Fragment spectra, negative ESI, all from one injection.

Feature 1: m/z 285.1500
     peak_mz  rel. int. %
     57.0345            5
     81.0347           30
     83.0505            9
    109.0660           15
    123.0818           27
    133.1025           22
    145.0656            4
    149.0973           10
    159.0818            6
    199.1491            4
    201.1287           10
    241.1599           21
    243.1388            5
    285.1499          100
Likely formula C18H22O3 ([M-H]-, ion C18H21O3-). Collision energy 27.5.
Peak formulas, by exact mass: m/z 57.0345 C3H5O-; m/z 81.0347 C5H5O-; m/z 83.0505 C5H7O-; m/z 109.0660 C7H9O-; m/z 123.0818 C8H11O-; m/z 133.1025 C10H13-; m/z 145.0656 C10H9O-; m/z 149.0973 C10H13O-; m/z 159.0818 C11H11O-; m/z 199.1491 C15H19- (loss of C3H2O3); m/z 201.1287 C14H17O- (loss of C4H4O2); m/z 241.1599 C17H21O- (loss of CO2); m/z 243.1388 C16H19O2- (loss of C2H2O); m/z 285.1499 C18H21O3- (precursor)

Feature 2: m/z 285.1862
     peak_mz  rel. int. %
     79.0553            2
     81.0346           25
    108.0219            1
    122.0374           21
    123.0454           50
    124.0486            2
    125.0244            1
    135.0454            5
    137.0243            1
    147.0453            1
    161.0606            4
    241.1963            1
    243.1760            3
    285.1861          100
Likely formula C19H26O2 ([M-H]-, ion C19H25O2-). Class: Phenols. Collision energy 27.5.
Candidates for C19H26O2 [M-H]-, with the chance of each: 5-[(4Z,7Z,10E)-trideca-4,7,10-trienyl]benzene-1,3-diol, CCC=CCC=CCC=CCCCc1cc(O)cc(O)c1 (30%); none of these (70%)
Peak formulas, by exact mass: m/z 81.0346 C5H5O-; m/z 122.0374 C7H6O2-•; m/z 123.0454 C7H7O2-; m/z 135.0454 C8H7O2-; m/z 161.0606 C10H9O2-; m/z 243.1760 C17H23O- (loss of C2H2O); m/z 285.1861 C19H25O2- (precursor)

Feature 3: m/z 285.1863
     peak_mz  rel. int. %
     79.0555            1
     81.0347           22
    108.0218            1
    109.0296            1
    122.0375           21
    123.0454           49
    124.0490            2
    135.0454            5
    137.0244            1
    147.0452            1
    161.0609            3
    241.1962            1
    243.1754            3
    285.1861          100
Likely formula C19H26O2 ([M-H]-, ion C19H25O2-). Class: Phenols. Collision energy 27.5.
Candidates for C19H26O2 [M-H]-, with the chance of each: 5-[(4Z,7Z,10E)-trideca-4,7,10-trienyl]benzene-1,3-diol, CCC=CCC=CCC=CCCCc1cc(O)cc(O)c1 (30%); none of these (70%)
Peak formulas, by exact mass: m/z 81.0347 C5H5O-; m/z 122.0375 C7H6O2-•; m/z 123.0454 C7H7O2-; m/z 135.0454 C8H7O2-; m/z 161.0609 C10H9O2-; m/z 243.1754 C17H23O- (loss of C2H2O); m/z 285.1861 C19H25O2- (precursor)

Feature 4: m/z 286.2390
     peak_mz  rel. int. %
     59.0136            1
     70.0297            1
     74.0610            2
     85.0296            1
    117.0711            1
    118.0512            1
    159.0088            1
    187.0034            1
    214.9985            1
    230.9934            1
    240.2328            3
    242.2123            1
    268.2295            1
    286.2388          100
Composition C16H32NO3-; not identified further. Collision energy 27.5.
Peak formulas, by exact mass: m/z 59.0136 C2H3O2-; m/z 70.0297 C3H4NO-; m/z 74.0610 C3H8NO-; m/z 85.0296 C4H5O2-; m/z 117.0711 C9H9-; m/z 118.0512 C4H8NO3-; m/z 240.2328 C15H30NO- (loss of CH2O2); m/z 242.2123 C14H28NO2- (loss of C2H4O); m/z 268.2295 C16H30NO2- (loss of H2O); m/z 286.2388 C16H32NO3- (precursor)

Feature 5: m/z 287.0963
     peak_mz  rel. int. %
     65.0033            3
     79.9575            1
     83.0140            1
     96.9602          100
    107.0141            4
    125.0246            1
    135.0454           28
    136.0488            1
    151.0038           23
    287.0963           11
Likely formula C13H20O5S ([M-H]-, ion C13H19O5S-). Collision energy 27.5.
Peak formulas, by exact mass: m/z 96.9602 HO4S-; m/z 135.0454 C8H7O2-; m/z 287.0963 C13H19O5S- (precursor)

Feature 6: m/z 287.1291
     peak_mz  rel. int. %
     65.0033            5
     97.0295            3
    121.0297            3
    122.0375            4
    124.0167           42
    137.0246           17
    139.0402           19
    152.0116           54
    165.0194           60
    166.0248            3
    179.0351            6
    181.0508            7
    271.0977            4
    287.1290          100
Likely formula C17H20O4 ([M-H]-, ion C17H19O4-). Collision energy 27.5.
Peak formulas, by exact mass: m/z 65.0033 C4HO-; m/z 97.0295 C5H5O2-; m/z 121.0297 C7H5O2-; m/z 124.0167 C6H4O3-•; m/z 137.0246 C7H5O3-; m/z 139.0402 C7H7O3-; m/z 152.0116 C7H4O4-•; m/z 165.0194 C8H5O4-; m/z 179.0351 C9H7O4-; m/z 181.0508 C9H9O4-; m/z 271.0977 C16H15O4- (loss of CH4); m/z 287.1290 C17H19O4- (precursor)

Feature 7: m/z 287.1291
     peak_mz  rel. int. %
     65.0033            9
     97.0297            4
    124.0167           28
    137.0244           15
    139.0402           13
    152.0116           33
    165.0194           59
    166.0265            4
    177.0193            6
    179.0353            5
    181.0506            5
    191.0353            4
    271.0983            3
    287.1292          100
Likely formula C17H20O4 ([M-H]-, ion C17H19O4-). Collision energy 27.5.
Peak formulas, by exact mass: m/z 65.0033 C4HO-; m/z 97.0297 C5H5O2-; m/z 124.0167 C6H4O3-•; m/z 137.0244 C7H5O3-; m/z 139.0402 C7H7O3-; m/z 152.0116 C7H4O4-•; m/z 165.0194 C8H5O4-; m/z 177.0193 C9H5O4-; m/z 179.0353 C9H7O4-; m/z 181.0506 C9H9O4-; m/z 191.0353 C10H7O4- (loss of C7H12); m/z 271.0983 C16H15O4- (loss of CH4); m/z 287.1292 C17H19O4- (precursor)

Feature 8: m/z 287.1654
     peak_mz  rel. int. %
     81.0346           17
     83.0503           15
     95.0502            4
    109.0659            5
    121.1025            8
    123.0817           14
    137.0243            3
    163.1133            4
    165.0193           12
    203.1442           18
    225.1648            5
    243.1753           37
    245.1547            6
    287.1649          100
Likely formula C18H24O3 ([M-H]-, ion C18H23O3-). Collision energy 27.5.
Peak formulas, by exact mass: m/z 81.0346 C5H5O-; m/z 83.0503 C5H7O-; m/z 95.0502 C6H7O-; m/z 109.0659 C7H9O-; m/z 121.1025 C9H13-; m/z 123.0817 C8H11O-; m/z 137.0243 C7H5O3-; m/z 163.1133 C11H15O-; m/z 203.1442 C14H19O- (loss of C4H4O2); m/z 225.1648 C17H21- (loss of CH2O3); m/z 243.1753 C17H23O- (loss of CO2); m/z 245.1547 C16H21O2- (loss of C2H2O); m/z 287.1649 C18H23O3- (precursor)

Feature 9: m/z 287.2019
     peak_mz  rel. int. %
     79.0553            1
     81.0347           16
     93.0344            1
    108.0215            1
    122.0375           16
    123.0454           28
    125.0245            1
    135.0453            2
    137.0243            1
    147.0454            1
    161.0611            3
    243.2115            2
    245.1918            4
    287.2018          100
Likely formula C19H28O2 ([M-H]-, ion C19H27O2-). Class: Phenols. Collision energy 27.5.
Candidates for C19H28O2 [M-H]-, with the chance of each: 5-[(4Z,7Z)-trideca-4,7-dienyl]benzene-1,3-diol, CCCCCC=CCC=CCCCc1cc(O)cc(O)c1 (30%); none of these (70%)
Peak formulas, by exact mass: m/z 79.0553 C6H7-; m/z 81.0347 C5H5O-; m/z 122.0375 C7H6O2-•; m/z 123.0454 C7H7O2-; m/z 135.0453 C8H7O2-; m/z 161.0611 C10H9O2-; m/z 243.2115 C18H27- (loss of CO2); m/z 245.1918 C17H25O- (loss of C2H2O); m/z 287.2018 C19H27O2- (precursor)

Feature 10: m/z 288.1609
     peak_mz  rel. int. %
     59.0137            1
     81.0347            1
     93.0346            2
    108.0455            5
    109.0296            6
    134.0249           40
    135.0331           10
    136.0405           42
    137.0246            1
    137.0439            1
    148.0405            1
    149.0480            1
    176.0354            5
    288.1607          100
Likely formula C17H23NO3 ([M-H]-, ion C17H22NO3-). Collision energy 27.5.
Peak formulas, by exact mass: m/z 93.0346 C6H5O-; m/z 108.0455 C6H6NO-; m/z 109.0296 C6H5O2-; m/z 134.0249 C7H4NO2-; m/z 135.0331 C7H5NO2-•; m/z 136.0405 C7H6NO2-; m/z 176.0354 C9H6NO3-; m/z 288.1607 C17H22NO3- (precursor)

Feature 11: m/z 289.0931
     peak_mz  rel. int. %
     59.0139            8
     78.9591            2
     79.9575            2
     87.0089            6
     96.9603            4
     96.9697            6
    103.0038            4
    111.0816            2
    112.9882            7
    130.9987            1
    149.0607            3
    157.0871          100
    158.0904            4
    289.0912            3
Composition C12H17O8-; not identified further. Collision energy 27.5.
Peak formulas, by exact mass: m/z 59.0139 C2H3O2-; m/z 87.0089 C3H3O3-; m/z 112.9882 C4HO4-; m/z 157.0871 C8H13O3-; m/z 289.0912 C12H17O8- (precursor)

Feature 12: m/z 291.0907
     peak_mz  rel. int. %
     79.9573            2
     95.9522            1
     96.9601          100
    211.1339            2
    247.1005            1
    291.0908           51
Likely formula C12H20O6S ([M-H]-, ion C12H19O6S-). Collision energy 27.5.
Peak formulas, by exact mass: m/z 96.9601 HO4S-; m/z 291.0908 C12H19O6S- (precursor)

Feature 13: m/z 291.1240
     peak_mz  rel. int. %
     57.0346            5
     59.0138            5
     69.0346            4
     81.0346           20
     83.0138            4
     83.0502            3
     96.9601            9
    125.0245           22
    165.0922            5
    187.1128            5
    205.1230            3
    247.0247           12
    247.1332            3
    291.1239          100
Composition C16H19O5-; not identified further. Collision energy 27.5.
Peak formulas, by exact mass: m/z 57.0346 C3H5O-; m/z 59.0138 C2H3O2-; m/z 69.0346 C4H5O-; m/z 81.0346 C5H5O-; m/z 83.0138 C4H3O2-; m/z 83.0502 C5H7O-; m/z 125.0245 C6H5O3-; m/z 165.0922 C10H13O2-; m/z 187.1128 C13H15O-; m/z 205.1230 C13H17O2- (loss of C3H2O3); m/z 291.1239 C16H19O5- (precursor)

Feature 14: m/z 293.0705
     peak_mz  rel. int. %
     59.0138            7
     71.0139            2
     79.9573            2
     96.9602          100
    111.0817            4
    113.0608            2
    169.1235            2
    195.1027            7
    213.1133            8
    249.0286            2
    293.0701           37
Likely formula C11H18O7S ([M-H]-, ion C11H17O7S-). Collision energy 27.5.
Peak formulas, by exact mass: m/z 59.0138 C2H3O2-; m/z 96.9602 HO4S-; m/z 195.1027 C11H15O3- (loss of H2O4S); m/z 213.1133 C11H17O4- (loss of SO3); m/z 293.0701 C11H17O7S- (precursor)

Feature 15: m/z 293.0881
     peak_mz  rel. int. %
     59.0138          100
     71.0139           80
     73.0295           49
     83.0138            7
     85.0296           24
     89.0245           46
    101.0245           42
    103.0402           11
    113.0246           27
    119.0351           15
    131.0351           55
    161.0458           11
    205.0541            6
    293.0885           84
Likely formula C11H18O9 ([M-H]-, ion C11H17O9-). Class: Organooxygen compounds. Collision energy 27.5.
Peak formulas, by exact mass: m/z 59.0138 C2H3O2-; m/z 71.0139 C3H3O2-; m/z 73.0295 C3H5O2-; m/z 83.0138 C4H3O2-; m/z 85.0296 C4H5O2-; m/z 89.0245 C3H5O3-; m/z 101.0245 C4H5O3-; m/z 103.0402 C4H7O3-; m/z 113.0246 C5H5O3-; m/z 119.0351 C4H7O4-; m/z 131.0351 C5H7O4-; m/z 161.0458 C6H9O5-; m/z 293.0885 C11H17O9- (precursor)

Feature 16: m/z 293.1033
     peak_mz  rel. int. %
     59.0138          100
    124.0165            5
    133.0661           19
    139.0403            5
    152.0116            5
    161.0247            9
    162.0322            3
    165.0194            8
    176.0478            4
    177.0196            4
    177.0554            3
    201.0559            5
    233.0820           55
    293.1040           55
Composition C15H17O6-; not identified further. Collision energy 27.5.
Peak formulas, by exact mass: m/z 59.0138 C2H3O2-; m/z 133.0661 C9H9O-; m/z 139.0403 C7H7O3-; m/z 161.0247 C9H5O3-; m/z 165.0194 C8H5O4-; m/z 177.0196 C9H5O4-; m/z 201.0559 C12H9O3- (loss of C3H8O3); m/z 233.0820 C13H13O4- (loss of C2H4O2); m/z 293.1040 C15H17O6- (precursor)

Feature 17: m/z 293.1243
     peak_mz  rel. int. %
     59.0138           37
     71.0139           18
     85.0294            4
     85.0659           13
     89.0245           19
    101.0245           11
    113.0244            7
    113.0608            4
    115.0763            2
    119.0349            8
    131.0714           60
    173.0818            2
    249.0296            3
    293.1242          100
Likely formula C12H22O8 ([M-H]-, ion C12H21O8-). Collision energy 27.5.
Peak formulas, by exact mass: m/z 59.0138 C2H3O2-; m/z 71.0139 C3H3O2-; m/z 85.0294 C4H5O2-; m/z 85.0659 C5H9O-; m/z 89.0245 C3H5O3-; m/z 101.0245 C4H5O3-; m/z 113.0244 C5H5O3-; m/z 113.0608 C6H9O2-; m/z 119.0349 C4H7O4-; m/z 131.0714 C6H11O3-; m/z 293.1242 C12H21O8- (precursor)

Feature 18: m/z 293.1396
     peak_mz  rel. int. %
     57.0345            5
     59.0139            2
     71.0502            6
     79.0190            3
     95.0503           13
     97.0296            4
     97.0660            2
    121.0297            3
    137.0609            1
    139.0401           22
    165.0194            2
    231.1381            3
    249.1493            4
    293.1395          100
Likely formula C16H22O5 ([M-H]-, ion C16H21O5-). Collision energy 27.5.
Peak formulas, by exact mass: m/z 57.0345 C3H5O-; m/z 59.0139 C2H3O2-; m/z 71.0502 C4H7O-; m/z 79.0190 C5H3O-; m/z 95.0503 C6H7O-; m/z 97.0296 C5H5O2-; m/z 97.0660 C6H9O-; m/z 121.0297 C7H5O2-; m/z 137.0609 C8H9O2-; m/z 139.0401 C7H7O3-; m/z 165.0194 C8H5O4-; m/z 249.1493 C15H21O3- (loss of CO2); m/z 293.1395 C16H21O5- (precursor)

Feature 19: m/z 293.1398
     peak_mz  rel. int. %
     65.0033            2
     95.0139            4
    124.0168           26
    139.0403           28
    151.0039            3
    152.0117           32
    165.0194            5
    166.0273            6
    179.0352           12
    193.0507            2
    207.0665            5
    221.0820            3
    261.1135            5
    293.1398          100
Likely formula C16H22O5 ([M-H]-, ion C16H21O5-). Collision energy 27.5.
Peak formulas, by exact mass: m/z 65.0033 C4HO-; m/z 95.0139 C5H3O2-; m/z 124.0168 C6H4O3-•; m/z 139.0403 C7H7O3-; m/z 152.0117 C7H4O4-•; m/z 165.0194 C8H5O4-; m/z 166.0273 C8H6O4-•; m/z 179.0352 C9H7O4-; m/z 193.0507 C10H9O4-; m/z 207.0665 C11H11O4- (loss of C5H10O); m/z 221.0820 C12H13O4- (loss of C4H8O); m/z 261.1135 C15H17O4- (loss of CH4O); m/z 293.1398 C16H21O5- (precursor)

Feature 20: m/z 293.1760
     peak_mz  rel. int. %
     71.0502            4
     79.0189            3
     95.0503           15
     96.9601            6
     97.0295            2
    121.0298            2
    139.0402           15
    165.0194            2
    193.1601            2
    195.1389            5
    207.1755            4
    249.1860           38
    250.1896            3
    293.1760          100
Likely formula C17H26O4 ([M-H]-, ion C17H25O4-). Collision energy 27.5.
Candidates for C17H26O4 [M-H]-, with the chance of each: CCCCCCCCCC(=O)c1c(O)cc(O)c(C)c1O (in silico) (20%); none of these (80%)
Peak formulas, by exact mass: m/z 71.0502 C4H7O-; m/z 79.0189 C5H3O-; m/z 95.0503 C6H7O-; m/z 97.0295 C5H5O2-; m/z 121.0298 C7H5O2-; m/z 139.0402 C7H7O3-; m/z 165.0194 C8H5O4-; m/z 193.1601 C13H21O-; m/z 195.1389 C12H19O2- (loss of C5H6O2); m/z 207.1755 C14H23O- (loss of C3H2O3); m/z 249.1860 C16H25O2- (loss of CO2); m/z 293.1760 C17H25O4- (precursor)

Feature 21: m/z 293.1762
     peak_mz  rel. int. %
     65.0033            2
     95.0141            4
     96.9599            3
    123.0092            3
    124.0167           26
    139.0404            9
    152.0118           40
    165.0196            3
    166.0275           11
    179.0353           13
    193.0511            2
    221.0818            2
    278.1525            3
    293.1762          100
Likely formula C17H26O4 ([M-H]-, ion C17H25O4-). Collision energy 27.5.
Candidates for C17H26O4 [M-H]-, with the chance of each: CCCCCCCCCC(=O)c1c(O)cc(OC)cc1O (in silico) (7%); CCCCCCCCCC(=O)c1c(O)cc(O)cc1OC (in silico) (6%); none of these (87%)
Peak formulas, by exact mass: m/z 65.0033 C4HO-; m/z 95.0141 C5H3O2-; m/z 124.0167 C6H4O3-•; m/z 139.0404 C7H7O3-; m/z 152.0118 C7H4O4-•; m/z 165.0196 C8H5O4-; m/z 166.0275 C8H6O4-•; m/z 179.0353 C9H7O4-; m/z 193.0511 C10H9O4-; m/z 221.0818 C12H13O4- (loss of C5H12); m/z 293.1762 C17H25O4- (precursor)

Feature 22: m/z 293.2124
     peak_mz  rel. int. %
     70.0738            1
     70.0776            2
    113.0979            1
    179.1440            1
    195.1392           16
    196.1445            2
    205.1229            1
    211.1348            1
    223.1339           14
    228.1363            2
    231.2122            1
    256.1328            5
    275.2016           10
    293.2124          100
C18H30O3, seen as [M-H]-: FA 18:3;O. Class: fatty acid. Collision energy 27.5.
Peak formulas, by exact mass: m/z 179.1440 C12H19O-; m/z 195.1392 C12H19O2- (loss of C6H10O); m/z 223.1339 C13H19O3- (loss of C5H10); m/z 275.2016 C18H27O2- (loss of H2O); m/z 293.2124 C18H29O3- (precursor)

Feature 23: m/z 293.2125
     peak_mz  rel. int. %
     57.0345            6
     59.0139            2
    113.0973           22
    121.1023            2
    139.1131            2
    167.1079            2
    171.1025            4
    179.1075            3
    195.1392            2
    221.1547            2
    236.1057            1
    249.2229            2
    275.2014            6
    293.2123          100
[M-H]- of C18H30O3. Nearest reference: FA 18:3;O; the fit is partial. Collision energy 27.5.
Peak formulas, by exact mass: m/z 113.0973 C7H13O-; m/z 139.1131 C9H15O-; m/z 167.1079 C10H15O2-; m/z 179.1075 C11H15O2-; m/z 195.1392 C12H19O2- (loss of C6H10O); m/z 221.1547 C14H21O2- (loss of C4H8O); m/z 249.2229 C17H29O- (loss of CO2); m/z 275.2014 C18H27O2- (loss of H2O); m/z 293.2123 C18H29O3- (precursor)

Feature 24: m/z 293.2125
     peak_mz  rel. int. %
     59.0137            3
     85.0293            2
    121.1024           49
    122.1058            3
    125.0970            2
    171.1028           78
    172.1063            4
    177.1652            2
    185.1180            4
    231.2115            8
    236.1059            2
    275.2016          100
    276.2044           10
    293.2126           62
FA 18:3;O, C18H30O3, [M-H]- (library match). Compound class: fatty acid. Collision energy 27.5.
Peak formulas, by exact mass: m/z 59.0137 C2H3O2-; m/z 121.1024 C9H13-; m/z 171.1028 C9H15O3-; m/z 185.1180 C10H17O3-; m/z 231.2115 C17H27- (loss of CH2O3); m/z 275.2016 C18H27O2- (loss of H2O); m/z 293.2126 C18H29O3- (precursor)

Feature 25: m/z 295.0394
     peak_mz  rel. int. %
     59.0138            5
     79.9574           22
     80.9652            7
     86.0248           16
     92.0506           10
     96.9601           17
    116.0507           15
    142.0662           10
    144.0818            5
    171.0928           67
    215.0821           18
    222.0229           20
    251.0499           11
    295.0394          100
Likely formula C12H12N2O5S ([M-H]-, ion C12H11N2O5S-). Collision energy 27.5.
Candidates for C12H12N2O5S [M-H]-, with the chance of each: O=C(O)C1Cc2c(n(S(=O)(=O)O)c3ccccc23)CN1 (in silico) (21%); none of these (79%)
Peak formulas, by exact mass: m/z 59.0138 C2H3O2-; m/z 80.9652 HO3S-; m/z 86.0248 C3H4NO2-; m/z 92.0506 C6H6N-; m/z 96.9601 HO4S-; m/z 116.0507 C8H6N-; m/z 142.0662 C10H8N-; m/z 144.0818 C10H10N-; m/z 171.0928 C11H11N2-; m/z 215.0821 C12H11N2O2- (loss of SO3); m/z 222.0229 C10H8NO3S- (loss of C2H3NO2); m/z 251.0499 C11H11N2O3S- (loss of CO2); m/z 295.0394 C12H11N2O5S- (precursor)

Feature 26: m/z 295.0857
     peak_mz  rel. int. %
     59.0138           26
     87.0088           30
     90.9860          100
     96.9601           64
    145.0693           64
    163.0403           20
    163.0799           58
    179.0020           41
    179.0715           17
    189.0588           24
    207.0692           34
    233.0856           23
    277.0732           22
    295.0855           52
Tentative composition C11H19O7S-. Collision energy 27.5.
Peak formulas, by exact mass: m/z 59.0138 C2H3O2-; m/z 87.0088 C3H3O3-; m/z 90.9860 C2H3O2S-; m/z 96.9601 HO4S-; m/z 145.0693 C7H13OS-; m/z 163.0403 C9H7O3-; m/z 163.0799 C7H15O2S-; m/z 179.0020 C5H7O5S-; m/z 179.0715 C10H11O3-; m/z 189.0588 C8H13O3S-; m/z 207.0692 C8H15O4S- (loss of C3H4O3); m/z 233.0856 C10H17O4S- (loss of CH2O3); m/z 295.0855 C11H19O7S- (precursor)

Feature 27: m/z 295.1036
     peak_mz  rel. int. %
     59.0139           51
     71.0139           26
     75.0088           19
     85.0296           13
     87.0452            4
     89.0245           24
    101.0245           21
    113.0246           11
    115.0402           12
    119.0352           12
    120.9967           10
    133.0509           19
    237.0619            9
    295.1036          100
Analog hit: Trehalose | OCC1OC(OC2OC(CO)C(O)C(O)C2O)C(O)C(O)C1O | [M-H]- | delta -46.0055 | -CH2O2. 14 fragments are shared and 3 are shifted. Formula C11H20O9, [M-H]-. The formula is firmer than the structure. Collision energy 27.5.
Peak formulas, by exact mass: m/z 59.0139 C2H3O2-; m/z 71.0139 C3H3O2-; m/z 85.0296 C4H5O2-; m/z 89.0245 C3H5O3-; m/z 101.0245 C4H5O3-; m/z 113.0246 C5H5O3-; m/z 115.0402 C5H7O3-; m/z 119.0352 C4H7O4-; m/z 133.0509 C5H9O4-; m/z 295.1036 C11H19O9- (precursor)

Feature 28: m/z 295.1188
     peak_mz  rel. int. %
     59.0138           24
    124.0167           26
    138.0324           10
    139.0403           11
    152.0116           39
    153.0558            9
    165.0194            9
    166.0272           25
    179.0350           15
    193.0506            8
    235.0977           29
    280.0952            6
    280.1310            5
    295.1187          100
Composition C15H19O6-; not identified further. Collision energy 27.5.
Peak formulas, by exact mass: m/z 59.0138 C2H3O2-; m/z 124.0167 C6H4O3-•; m/z 138.0324 C7H6O3-•; m/z 139.0403 C7H7O3-; m/z 152.0116 C7H4O4-•; m/z 153.0558 C8H9O3-; m/z 165.0194 C8H5O4-; m/z 166.0272 C8H6O4-•; m/z 179.0350 C9H7O4-; m/z 193.0506 C10H9O4-; m/z 235.0977 C13H15O4- (loss of C2H4O2); m/z 280.0952 C14H16O6-•; m/z 295.1187 C15H19O6- (precursor)

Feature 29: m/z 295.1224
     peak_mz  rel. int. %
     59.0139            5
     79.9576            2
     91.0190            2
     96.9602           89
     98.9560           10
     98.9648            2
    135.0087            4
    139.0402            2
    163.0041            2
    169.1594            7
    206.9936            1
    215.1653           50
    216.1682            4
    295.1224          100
Likely formula C12H24O6S ([M-H]-, ion C12H23O6S-). Collision energy 27.5.
Peak formulas, by exact mass: m/z 59.0139 C2H3O2-; m/z 96.9602 HO4S-; m/z 169.1594 C11H21O-; m/z 215.1653 C12H23O3- (loss of SO3); m/z 295.1224 C12H23O6S- (precursor)

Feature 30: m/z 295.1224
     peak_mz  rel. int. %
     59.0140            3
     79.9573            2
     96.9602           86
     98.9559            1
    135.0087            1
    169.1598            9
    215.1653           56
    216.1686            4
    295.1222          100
Likely formula C12H24O6S ([M-H]-, ion C12H23O6S-). Collision energy 27.5.
Peak formulas, by exact mass: m/z 96.9602 HO4S-; m/z 169.1598 C11H21O-; m/z 215.1653 C12H23O3- (loss of SO3); m/z 295.1222 C12H23O6S- (precursor)

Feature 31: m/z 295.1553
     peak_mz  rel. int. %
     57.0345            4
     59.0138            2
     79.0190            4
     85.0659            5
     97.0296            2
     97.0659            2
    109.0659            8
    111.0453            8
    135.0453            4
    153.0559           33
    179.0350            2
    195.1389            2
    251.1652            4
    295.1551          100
Composition C16H23O5-; not identified further. Collision energy 27.5.
Peak formulas, by exact mass: m/z 57.0345 C3H5O-; m/z 59.0138 C2H3O2-; m/z 79.0190 C5H3O-; m/z 85.0659 C5H9O-; m/z 97.0296 C5H5O2-; m/z 97.0659 C6H9O-; m/z 109.0659 C7H9O-; m/z 111.0453 C6H7O2-; m/z 135.0453 C8H7O2-; m/z 153.0559 C8H9O3-; m/z 179.0350 C9H7O4-; m/z 195.1389 C12H19O2-; m/z 251.1652 C15H23O3- (loss of CO2); m/z 295.1551 C16H23O5- (precursor)

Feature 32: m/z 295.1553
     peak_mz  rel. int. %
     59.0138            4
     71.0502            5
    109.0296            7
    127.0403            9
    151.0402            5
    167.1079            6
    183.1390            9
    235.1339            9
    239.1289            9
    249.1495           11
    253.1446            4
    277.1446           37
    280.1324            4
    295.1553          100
Composition C16H23O5-; not identified further. Collision energy 27.5.
Peak formulas, by exact mass: m/z 59.0138 C2H3O2-; m/z 71.0502 C4H7O-; m/z 109.0296 C6H5O2-; m/z 127.0403 C6H7O3-; m/z 151.0402 C8H7O3-; m/z 167.1079 C10H15O2-; m/z 183.1390 C11H19O2-; m/z 235.1339 C14H19O3- (loss of C2H4O2); m/z 239.1289 C13H19O4- (loss of C3H4O); m/z 249.1495 C15H21O3- (loss of CH2O2); m/z 253.1446 C14H21O4- (loss of C2H2O); m/z 277.1446 C16H21O4- (loss of H2O); m/z 280.1324 C15H20O5-•; m/z 295.1553 C16H23O5- (precursor)

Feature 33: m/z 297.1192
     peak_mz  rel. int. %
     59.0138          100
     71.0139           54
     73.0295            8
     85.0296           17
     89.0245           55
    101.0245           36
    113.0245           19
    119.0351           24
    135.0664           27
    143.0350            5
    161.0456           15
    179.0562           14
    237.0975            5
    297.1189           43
Composition C11H21O9-; not identified further. Collision energy 27.5.
Peak formulas, by exact mass: m/z 59.0138 C2H3O2-; m/z 71.0139 C3H3O2-; m/z 73.0295 C3H5O2-; m/z 85.0296 C4H5O2-; m/z 89.0245 C3H5O3-; m/z 101.0245 C4H5O3-; m/z 113.0245 C5H5O3-; m/z 119.0351 C4H7O4-; m/z 135.0664 C5H11O4-; m/z 143.0350 C6H7O4-; m/z 161.0456 C6H9O5-; m/z 179.0562 C6H11O6-; m/z 237.0975 C9H17O7- (loss of C2H4O2); m/z 297.1189 C11H21O9- (precursor)

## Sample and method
Species named by the depositors: Syzygium hancei
Instrument: Q Exactive
Title: Reference metabolome of Syzygium hancei, several tissues, redundant spectra removed
